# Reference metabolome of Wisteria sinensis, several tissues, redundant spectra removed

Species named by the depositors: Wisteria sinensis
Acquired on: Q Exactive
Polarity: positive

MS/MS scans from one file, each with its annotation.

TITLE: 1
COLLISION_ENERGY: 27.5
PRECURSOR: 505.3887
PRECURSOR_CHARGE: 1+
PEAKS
55.0551/17 [C4H7+];
57.0708/47 [C4H9+];
67.0551/48 [C5H7+];
71.0863/36 [C5H11+];
79.0549/21 [C6H7+];
81.0342/98 [C5H5O+];
81.0705/38 [C6H9+];
83.0862/33 [C6H11+];
85.1018/17 [C6H13+];
91.0548/26 [C7H7+];
93.0704/16 [C7H9+];
95.0497/31 [C6H7O+];
95.0861/36 [C7H11+];
105.0703/19 [C8H9+];
109.1016/27 [C8H13+];
119.0858/19 [C9H11+];
193.1224/59 [C12H17O2+];
505.3900/100 [C31H53O5+ precursor]
Call: The ion is C31H53O5+.

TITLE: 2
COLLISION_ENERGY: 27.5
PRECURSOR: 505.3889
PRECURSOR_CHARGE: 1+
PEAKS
55.0551/20 [C4H7+];
57.0708/49 [C4H9+];
67.0551/49 [C5H7+];
71.0864/38 [C5H11+];
79.0549/21 [C6H7+];
81.0342/100 [C5H5O+];
81.0706/35 [C6H9+];
83.0862/34 [C6H11+];
85.1019/16 [C6H13+];
91.0548/27 [C7H7+];
93.0704/16 [C7H9+];
95.0497/28 [C6H7O+];
95.0861/36 [C7H11+];
105.0703/21 [C8H9+];
109.1016/29 [C8H13+];
119.0860/18 [C9H11+];
193.1225/65 [C12H17O2+];
505.3907/97 [C31H53O5+ precursor]
Call: The ion is C31H53O5+.

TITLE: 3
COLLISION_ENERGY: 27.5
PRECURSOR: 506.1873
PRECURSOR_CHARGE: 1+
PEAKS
69.0342/3;
81.0341/2;
85.0290/12 [C4H5O2+];
91.0547/6 [C7H7+];
97.0288/4;
109.0288/2;
119.0494/20 [C8H7O+];
127.0388/4;
143.0564/19;
145.0497/3;
147.0441/100 [C9H7O2+];
163.0392/2;
165.0547/47 [C9H9O3+];
167.0708/3;
221.0812/2;
231.0653/3;
376.1457/3;
385.1123/6 [C17H21O10+]
Call: Ion C21H32NO13+, likely [M+NH4]+ of C21H28O13; structure open. Likely class: Cinnamic acids and derivatives.
Candidates for C21H28O13 [M+NH4]+, with the chance of each: O=C(C=Cc1ccc(OC2OC(CO)C(O)C(O)C2O)cc1)OC1OC(CO)C(O)C(O)C1O (in silico) (0.20) | other (0.80)

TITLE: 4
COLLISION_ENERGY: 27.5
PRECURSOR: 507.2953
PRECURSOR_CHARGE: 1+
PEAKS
55.0551/7 [C4H7+];
67.0550/9 [C5H7+];
69.0707/8 [C5H9+];
79.0549/5 [C6H7+];
81.0705/11 [C6H9+];
83.0862/5 [C6H11+];
89.0391/5 [C7H5+];
93.0704/5 [C7H9+];
95.0861/9 [C7H11+];
97.1016/5 [C7H13+];
109.1015/5 [C8H13+];
117.0337/6 [C8H5O+];
135.0441/14 [C8H7O2+];
135.1169/4;
145.0284/10 [C9H5O2+];
163.0390/100 [C9H7O3+];
181.0496/10 [C9H9O4+];
327.2529/17 [C19H35O4+]
Call: The ion is C28H43O8+.

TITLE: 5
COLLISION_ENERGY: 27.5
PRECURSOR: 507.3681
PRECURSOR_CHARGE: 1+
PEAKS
55.0551/28 [C4H7+];
67.0550/100 [C5H7+];
69.0706/18 [C5H9+];
79.0548/32 [C6H7+];
81.0705/66 [C6H9+];
91.0548/21 [C7H7+];
93.0704/39 [C7H9+];
95.0860/47 [C7H11+];
105.0703/19 [C8H9+];
107.0859/28 [C8H11+];
109.1015/56 [C8H13+];
119.0857/18 [C9H11+];
121.1013/22 [C9H13+];
229.1432/27 [C12H21O4+];
261.2215/24 [C18H29O+];
335.2573/20 [C21H35O3+];
489.3569/45 [C30H49O5+];
507.3671/34 [C30H51O6+ precursor]
Call: The ion is C30H51O6+.

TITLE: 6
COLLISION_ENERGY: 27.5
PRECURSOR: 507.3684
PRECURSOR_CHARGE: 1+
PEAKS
55.0551/25 [C4H7+];
67.0551/100 [C5H7+];
79.0549/34 [C6H7+];
81.0706/62 [C6H9+];
83.0862/18 [C6H11+];
91.0548/24 [C7H7+];
93.0704/35 [C7H9+];
95.0861/42 [C7H11+];
105.0702/21 [C8H9+];
107.0859/25 [C8H11+];
109.1015/58 [C8H13+];
119.0859/19 [C9H11+];
121.1014/18 [C9H13+];
229.1436/30 [C12H21O4+];
261.2218/24 [C18H29O+];
335.2579/22 [C21H35O3+];
489.3585/43 [C30H49O5+];
507.3665/32 [C30H51O6+ precursor]
Call: The ion is C30H51O6+.

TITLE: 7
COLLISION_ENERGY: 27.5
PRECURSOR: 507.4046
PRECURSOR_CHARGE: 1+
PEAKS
55.0551/16 [C4H7+];
57.0708/35 [C4H9+];
67.0551/60 [C5H7+];
69.0707/23 [C5H9+];
71.0864/26 [C5H11+];
79.0549/23 [C6H7+];
81.0706/71 [C6H9+];
83.0862/24 [C6H11+];
85.1018/13 [C6H13+];
91.0549/14 [C7H7+];
93.0705/39 [C7H9+];
95.0861/43 [C7H11+];
107.0859/21 [C8H11+];
109.1015/20 [C8H13+];
121.1014/15 [C9H13+];
149.1326/33 [C11H17+];
159.1169/13 [C12H15+];
507.4052/100 [C31H55O5+ precursor]
Call: Tentative composition C31H55O5+.

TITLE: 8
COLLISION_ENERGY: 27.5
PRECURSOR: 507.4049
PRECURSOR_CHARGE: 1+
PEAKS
55.0550/15 [C4H7+];
57.0708/43 [C4H9+];
67.0551/57 [C5H7+];
69.0707/22 [C5H9+];
71.0863/30 [C5H11+];
79.0551/30 [C6H7+];
81.0706/74 [C6H9+];
83.0863/27 [C6H11+];
85.1019/15 [C6H13+];
91.0547/16 [C7H7+];
93.0705/33 [C7H9+];
95.0860/31 [C7H11+];
107.0861/21 [C8H11+];
109.1016/11 [C8H13+];
149.1330/18 [C11H17+];
159.1170/8 [C12H15+];
195.1379/13 [C12H19O2+];
507.4048/100 [C31H55O5+ precursor]
Call: Tentative composition C31H55O5+.

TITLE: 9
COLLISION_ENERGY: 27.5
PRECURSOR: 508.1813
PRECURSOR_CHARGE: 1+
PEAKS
69.0342/8 [C4H5O+];
79.0549/3;
89.0390/4 [C7H5+];
106.0655/20 [C7H8N+];
108.0811/4;
117.0337/14 [C8H5O+];
124.0758/12 [C7H10NO+];
127.0393/4 [C6H7O3+];
134.0601/13 [C8H8NO+];
145.0284/44 [C9H5O2+];
149.0595/5 [C9H9O2+];
152.0706/27 [C8H10NO2+];
170.0812/15 [C8H12NO3+];
177.0546/100 [C10H9O3+];
321.0968/7 [C16H17O7+];
339.1074/9 [C16H19O8+];
490.1703/9 [C24H28NO10+];
508.1805/11 [C24H30NO11+ precursor]
Call: The ion is C24H30NO11+.

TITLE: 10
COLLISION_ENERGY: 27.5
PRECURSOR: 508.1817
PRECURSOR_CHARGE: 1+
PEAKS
69.0343/11 [C4H5O+];
79.0549/5 [C6H7+];
106.0655/20 [C7H8N+];
108.0812/8 [C7H10N+];
117.0338/15 [C8H5O+];
124.0759/12 [C7H10NO+];
134.0602/13 [C8H8NO+];
138.0550/6 [C7H8NO2+];
143.0569/8;
145.0284/48 [C9H5O2+];
149.0595/6 [C9H9O2+];
152.0706/29 [C8H10NO2+];
170.0813/15 [C8H12NO3+];
177.0547/100 [C10H9O3+];
207.0653/8 [C11H11O4+];
339.1075/9 [C16H19O8+];
490.1706/16 [C24H28NO10+];
508.1810/27 [C24H30NO11+ precursor]
Call: The ion is C24H30NO11+.

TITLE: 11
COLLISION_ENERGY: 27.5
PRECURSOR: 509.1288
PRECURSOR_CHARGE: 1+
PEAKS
69.0344/3;
85.0290/5 [C4H5O2+];
138.0549/3;
167.0343/3;
177.0549/4 [C10H9O3+];
205.0497/11 [C11H9O4+];
223.0601/18 [C11H11O5+];
230.0577/5;
233.0443/10 [C12H9O5+];
241.0495/3;
257.0805/3;
258.0524/5;
269.0444/10 [C15H9O5+];
273.0763/4;
301.0703/11 [C16H13O6+];
314.0426/7;
329.0655/16 [C17H13O7+];
347.0761/100 [C17H15O8+]
Call: Ion C23H25O13+, likely [M+H]+ of C23H24O13; structure open.

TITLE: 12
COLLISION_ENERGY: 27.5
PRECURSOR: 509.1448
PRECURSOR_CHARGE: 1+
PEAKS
67.0551/7 [C5H7+];
69.0707/7 [C5H9+];
79.0549/7 [C6H7+];
81.0706/13 [C6H9+];
91.0548/11 [C7H7+];
93.0704/8 [C7H9+];
95.0861/10 [C7H11+];
105.0703/8 [C8H9+];
155.0495/9 [C11H7O+];
239.0343/6;
256.0371/13 [C14H8O5+•];
271.0602/100 [C15H11O5+];
299.0551/45 [C16H11O6+];
300.0623/9;
301.0709/18 [C16H13O6+];
479.1328/8 [C26H23O9+];
491.1340/44 [C27H23O9+];
509.1458/73 [C27H25O10+ precursor]
Call: Ion C27H25O10+, likely [M+H]+ of C27H24O10; structure open. Likely class: Isoflavonoids.

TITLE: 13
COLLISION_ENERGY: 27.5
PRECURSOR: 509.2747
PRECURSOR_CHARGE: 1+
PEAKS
55.0551/73 [C4H7+];
67.0551/100 [C5H7+];
69.0343/69 [C4H5O+];
79.0549/92 [C6H7+];
81.0342/88 [C5H5O+];
81.0706/100 [C6H9+];
91.0548/72 [C7H7+];
93.0705/82 [C7H9+];
95.0498/61 [C6H7O+];
97.1018/60 [C7H13+];
105.0704/47 [C8H9+];
107.0496/45 [C7H7O+];
107.0860/56 [C8H11+];
109.0652/43 [C7H9O+];
125.0964/56 [C8H13O+];
189.1122/51 [C9H17O4+];
291.1955/53 [C18H27O3+];
509.2738/45 [C27H41O9+ precursor]
Call: The ion is C27H41O9+.

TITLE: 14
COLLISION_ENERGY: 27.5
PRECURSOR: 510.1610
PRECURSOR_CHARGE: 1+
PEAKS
65.0394/3;
67.0551/2;
69.0343/5 [C4H5O+];
79.0550/2;
81.0342/6 [C5H5O+];
81.0707/4;
85.0291/12 [C4H5O2+];
87.0082/4 [C3H3O3+];
91.0549/100 [C7H7+];
97.0290/8 [C5H5O2+];
99.0446/3;
100.1126/3;
105.0186/4;
109.0287/4 [C6H5O2+];
127.0393/10 [C6H7O3+];
145.0499/6 [C6H9O4+];
159.0292/2;
167.0337/4 [C8H7O4+]
Call: Ion C23H28NO12+, likely [M+NH4]+ of C23H24O12; structure open.

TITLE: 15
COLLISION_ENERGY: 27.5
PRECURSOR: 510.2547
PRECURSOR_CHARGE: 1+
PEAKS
55.0552/8 [C4H7+];
67.0551/16 [C5H7+];
69.0708/8 [C5H9+];
79.0550/13 [C6H7+];
81.0706/42 [C6H9+];
91.0548/20 [C7H7+];
93.0704/11 [C7H9+];
95.0863/12 [C7H11+];
105.0704/18 [C8H9+];
107.0860/9 [C8H11+];
109.0653/8 [C7H9O+];
119.0857/15 [C9H11+];
121.1013/11 [C9H13+];
123.1172/11 [C9H15+];
147.1170/37 [C11H15+];
165.1275/19 [C11H17O+];
267.1595/13 [C15H23O4+];
299.1855/100 [C16H27O5+]
Call: Ion C22H40NO12+, likely [M+NH4]+ of C22H36O12; structure open.

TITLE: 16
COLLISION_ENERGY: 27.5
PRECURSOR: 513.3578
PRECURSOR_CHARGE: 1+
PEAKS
55.0551/13 [C4H7+];
67.0551/22 [C5H7+];
79.0549/17 [C6H7+];
81.0706/22 [C6H9+];
91.0548/17 [C7H7+];
93.0705/16 [C7H9+];
95.0861/14 [C7H11+];
105.0703/19 [C8H9+];
119.0858/13 [C9H11+];
129.0699/12 [C10H9+];
131.0857/15 [C10H11+];
143.0856/15 [C11H11+];
145.1013/15 [C11H13+];
157.1013/14 [C12H13+];
171.1168/13 [C13H15+];
183.1169/12 [C14H15+];
421.3101/13 [C29H41O2+];
513.3577/100 [C32H49O5+ precursor]
Call: The ion is C32H49O5+.

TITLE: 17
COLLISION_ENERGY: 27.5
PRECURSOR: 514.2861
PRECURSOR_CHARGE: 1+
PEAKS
67.0551/11 [C5H7+];
79.0549/10 [C6H7+];
81.0342/100 [C5H5O+];
81.0705/11 [C6H9+];
83.0861/26 [C6H11+];
91.0548/17 [C7H7+];
95.0498/35 [C6H7O+];
105.0703/10 [C8H9+];
111.0808/10 [C7H11O+];
119.0859/16 [C9H11+];
131.0857/10 [C10H11+];
143.0561/16;
157.1012/11 [C12H13+];
175.1123/13 [C12H15O+];
193.1224/79 [C12H17O2+];
267.1592/60 [C15H23O4+];
285.1696/86;
309.1703/12
Call: Ion C22H44NO12+, likely [M+NH4]+ of C22H40O12; structure open.

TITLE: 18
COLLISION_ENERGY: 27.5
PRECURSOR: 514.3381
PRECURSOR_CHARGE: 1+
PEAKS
55.0552/39 [C4H7+];
67.0551/84 [C5H7+];
69.0706/27 [C5H9+];
79.0550/53 [C6H7+];
81.0342/49 [C5H5O+];
81.0706/100 [C6H9+];
83.0862/34 [C6H11+];
91.0548/43 [C7H7+];
93.0705/66 [C7H9+];
95.0862/38 [C7H11+];
105.0702/29 [C8H9+];
107.0858/39 [C8H11+];
109.1015/27 [C8H13+];
193.1230/43 [C12H17O2+];
211.1337/51 [C12H19O3+];
269.1750/79 [C15H25O4+];
285.1693/39 [C15H25O5+];
479.3003/65 [C27H43O7+]
Call: Ion C27H48NO8+, likely [M+NH4]+ of C27H44O8; structure open.

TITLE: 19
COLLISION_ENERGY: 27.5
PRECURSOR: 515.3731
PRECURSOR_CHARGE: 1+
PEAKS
55.0551/14 [C4H7+];
67.0550/38 [C5H7+];
69.0706/13 [C5H9+];
79.0549/39 [C6H7+];
81.0706/35 [C6H9+];
91.0547/23 [C7H7+];
93.0704/39 [C7H9+];
95.0860/20 [C7H11+];
105.0702/17 [C8H9+];
107.0859/25 [C8H11+];
119.0857/15 [C9H11+];
121.1015/14 [C9H13+];
131.0855/18 [C10H11+];
133.1013/10 [C10H13+];
135.1169/22 [C10H15+];
145.1011/16 [C11H13+];
159.1170/11 [C12H15+];
515.3732/100 [C32H51O5+ precursor]
Call: The ion is C32H51O5+.

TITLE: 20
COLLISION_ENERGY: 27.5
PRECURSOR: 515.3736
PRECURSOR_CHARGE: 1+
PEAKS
55.0551/21 [C4H7+];
67.0550/51 [C5H7+];
69.0707/14 [C5H9+];
79.0549/45 [C6H7+];
81.0705/40 [C6H9+];
83.0498/11 [C5H7O+];
91.0548/27 [C7H7+];
93.0704/56 [C7H9+];
95.0860/28 [C7H11+];
105.0703/19 [C8H9+];
107.0859/29 [C8H11+];
109.1015/15 [C8H13+];
119.0859/16 [C9H11+];
121.1014/20 [C9H13+];
131.0857/15 [C10H11+];
135.1169/36 [C10H15+];
145.1012/15 [C11H13+];
515.3737/100 [C32H51O5+ precursor]
Call: The ion is C32H51O5+.

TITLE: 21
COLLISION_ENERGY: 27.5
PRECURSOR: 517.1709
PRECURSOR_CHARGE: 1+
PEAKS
69.0343/1;
137.0233/2;
137.0598/1;
141.0180/1;
165.0183/3;
177.0545/1;
183.0288/3;
201.0546/1;
205.0495/1;
271.0598/1;
299.0549/100 [C16H11O6+];
300.0580/1;
337.1065/1;
355.1175/26 [C20H19O6+]
Call: The ion is C26H29O11+.

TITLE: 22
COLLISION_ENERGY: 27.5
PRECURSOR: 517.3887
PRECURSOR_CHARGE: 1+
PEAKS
55.0551/17 [C4H7+];
67.0551/29 [C5H7+];
69.0706/15 [C5H9+];
79.0549/20 [C6H7+];
81.0706/34 [C6H9+];
91.0547/18 [C7H7+];
93.0704/29 [C7H9+];
95.0861/29 [C7H11+];
105.0703/24 [C8H9+];
107.0859/20 [C8H11+];
119.0857/25 [C9H11+];
121.1014/18 [C9H13+];
131.0857/18 [C10H11+];
133.1012/18 [C10H13+];
145.1011/16 [C11H13+];
425.3419/15 [C29H45O2+];
499.3780/19 [C32H51O4+];
517.3887/100 [C32H53O5+ precursor]
Call: The ion is C32H53O5+.

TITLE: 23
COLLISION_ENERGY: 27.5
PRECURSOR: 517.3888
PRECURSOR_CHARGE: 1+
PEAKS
55.0551/14 [C4H7+];
67.0551/32 [C5H7+];
69.0707/15 [C5H9+];
79.0549/24 [C6H7+];
81.0705/34 [C6H9+];
91.0547/18 [C7H7+];
93.0704/29 [C7H9+];
95.0860/28 [C7H11+];
105.0702/23 [C8H9+];
107.0859/22 [C8H11+];
109.1016/16 [C8H13+];
119.0858/25 [C9H11+];
121.1013/16 [C9H13+];
131.0858/16 [C10H11+];
133.1012/18 [C10H13+];
145.1012/17 [C11H13+];
499.3788/19 [C32H51O4+];
517.3886/100 [C32H53O5+ precursor]
Call: The ion is C32H53O5+.

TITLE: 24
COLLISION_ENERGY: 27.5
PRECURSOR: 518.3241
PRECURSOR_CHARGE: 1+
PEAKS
60.0816/7 [C3H10N+];
71.0737/3;
86.0970/33 [C5H12N+];
98.9846/3;
104.1074/3;
125.0000/22 [C2H6O4P+];
184.0733/100 [C5H15NO4P+];
518.3248/1 [C26H49NO7P+ precursor]
Call: [M+H]+ of LPC 18:3, C26H48NO7P (rule-based lipid annotation). The chain is known only by its carbons and double bonds.

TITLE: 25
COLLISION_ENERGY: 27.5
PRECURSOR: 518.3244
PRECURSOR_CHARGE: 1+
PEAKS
55.0550/1;
56.0502/1;
60.0816/17 [C3H10N+];
67.0551/4;
69.0705/1;
69.8945/2;
71.0737/6;
79.0550/3;
81.0705/2;
86.0971/50 [C5H12N+];
93.0703/2;
95.0862/1;
98.9847/4;
104.1075/97 [C5H14NO+];
125.0001/28 [C2H6O4P+];
184.0735/100 [C5H15NO4P+];
500.3134/8 [C26H47NO6P+];
518.3251/23 [C26H49NO7P+ precursor]
Call: [M+H]+ of LPC 18:3, C26H48NO7P (rule-based lipid annotation). The chain is known only by its carbons and double bonds.

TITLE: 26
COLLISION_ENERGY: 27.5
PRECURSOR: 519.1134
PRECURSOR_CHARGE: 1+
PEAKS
85.0289/6 [C4H5O2+];
121.0286/11 [C7H5O2+];
165.0182/6 [C8H5O4+];
271.0600/8 [C15H11O5+];
283.0600/54 [C16H11O5+];
284.0675/26 [C16H12O5+•];
295.0601/35 [C17H11O5+];
297.0756/14 [C17H13O5+];
309.0746/8;
313.0705/100 [C17H13O6+];
323.0911/8 [C19H15O5+];
337.0701/21 [C19H13O6+];
379.0811/15 [C21H15O7+];
439.1024/11;
457.1129/6;
483.0898/7;
501.1034/14 [C24H21O12+];
519.1138/26 [C24H23O13+ precursor]
Call: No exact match. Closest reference: Eriodictyol-7-O-glucoside, O=C1CC(c2ccc(O)c(O)c2)Oc2cc(OC3OC(CO)C(O)C(O)C3O)cc(O)c21 ([M+H-H2O]+ 433.1129), shifted by +86.0004 (+C3H2O3). 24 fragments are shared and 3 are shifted. That gives C24H23O13+. The link is tentative.

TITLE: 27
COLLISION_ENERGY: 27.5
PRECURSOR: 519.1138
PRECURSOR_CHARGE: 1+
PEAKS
85.0290/9 [C4H5O2+];
121.0286/15 [C7H5O2+];
121.1013/15 [C9H13+];
137.0598/16 [C8H9O2+];
143.0565/21;
271.0603/18 [C15H11O5+];
283.0601/60 [C16H11O5+];
284.0680/28 [C16H12O5+•];
295.0605/34 [C17H11O5+];
297.0764/11 [C17H13O5+];
313.0705/100 [C17H13O6+];
323.0912/10 [C19H15O5+];
337.0707/21 [C19H13O6+];
379.0819/17 [C21H15O7+];
439.1033/9 [C23H19O9+];
483.0922/9 [C24H19O11+];
501.1023/11 [C24H21O12+];
519.1137/25 [C24H23O13+ precursor]
Call: Ion C24H23O13+, likely [M+H]+ of C24H22O13; structure open. Likely class: Flavonoids.
Candidates for C24H22O13 [M+H]+, with the chance of each: O=C(O)CC(=O)OCC1OC(c2c(O)cc(O)c3c(=O)cc(-c4ccc(O)cc4)oc23)C(O)C(O)C1O (0.11) | O=C(O)CC(=O)OCC1OC(c2c(O)cc3oc(-c4ccc(O)cc4)cc(=O)c3c2O)C(O)C(O)C1O (in silico) (0.09) | other (0.80)

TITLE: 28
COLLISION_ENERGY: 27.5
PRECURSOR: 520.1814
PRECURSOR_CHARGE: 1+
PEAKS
69.0343/9 [C4H5O+];
89.0392/5 [C7H5+];
91.0548/4;
95.0497/2;
117.0338/15 [C8H5O+];
119.0494/6 [C8H7O+];
123.0443/5 [C7H7O2+];
127.0391/5 [C6H7O3+];
136.0757/13 [C8H10NO+];
145.0284/51 [C9H5O2+];
147.0440/4;
149.0598/6 [C9H9O2+];
165.0547/12 [C9H9O3+];
177.0546/100 [C10H9O3+];
182.0813/18 [C9H12NO3+];
207.0650/2;
321.0964/5 [C16H17O7+];
339.1070/6 [C16H19O8+]
Call: Ion C25H30NO11+, likely [M+H]+ of C25H29NO11; structure open.
Candidates for C25H29NO11 [M+H]+, with the chance of each: COc1cc(C=CC(=O)NC(Cc2ccc(O)cc2)C(=O)O)ccc1OC1OC(CO)C(O)C(O)C1O (in silico) (0.07) | COc1cc(C=CC(=O)OCC2OC(Oc3ccc(CC(N)C(=O)O)cc3)C(O)C(O)C2O)ccc1O (in silico) (0.05) | COc1cc(C=CC(=O)NC(Cc2ccc(OC3OC(CO)C(O)C(O)C3O)cc2)C(=O)O)ccc1O (in silico) (0.03) | other (0.85)

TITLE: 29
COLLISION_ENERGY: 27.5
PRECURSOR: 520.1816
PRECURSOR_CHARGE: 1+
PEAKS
69.0343/9 [C4H5O+];
85.0288/2;
89.0391/4 [C7H5+];
91.0548/5 [C7H7+];
95.0496/2;
117.0338/16 [C8H5O+];
119.0493/6 [C8H7O+];
123.0443/10 [C7H7O2+];
127.0391/4;
136.0758/22 [C8H10NO+];
145.0285/50 [C9H5O2+];
147.0440/5 [C9H7O2+];
149.0599/6 [C9H9O2+];
165.0548/15 [C9H9O3+];
177.0547/100 [C10H9O3+];
182.0813/22 [C9H12NO3+];
321.0968/5 [C16H17O7+];
339.1077/7 [C16H19O8+]
Call: The ion is C25H30NO11+.
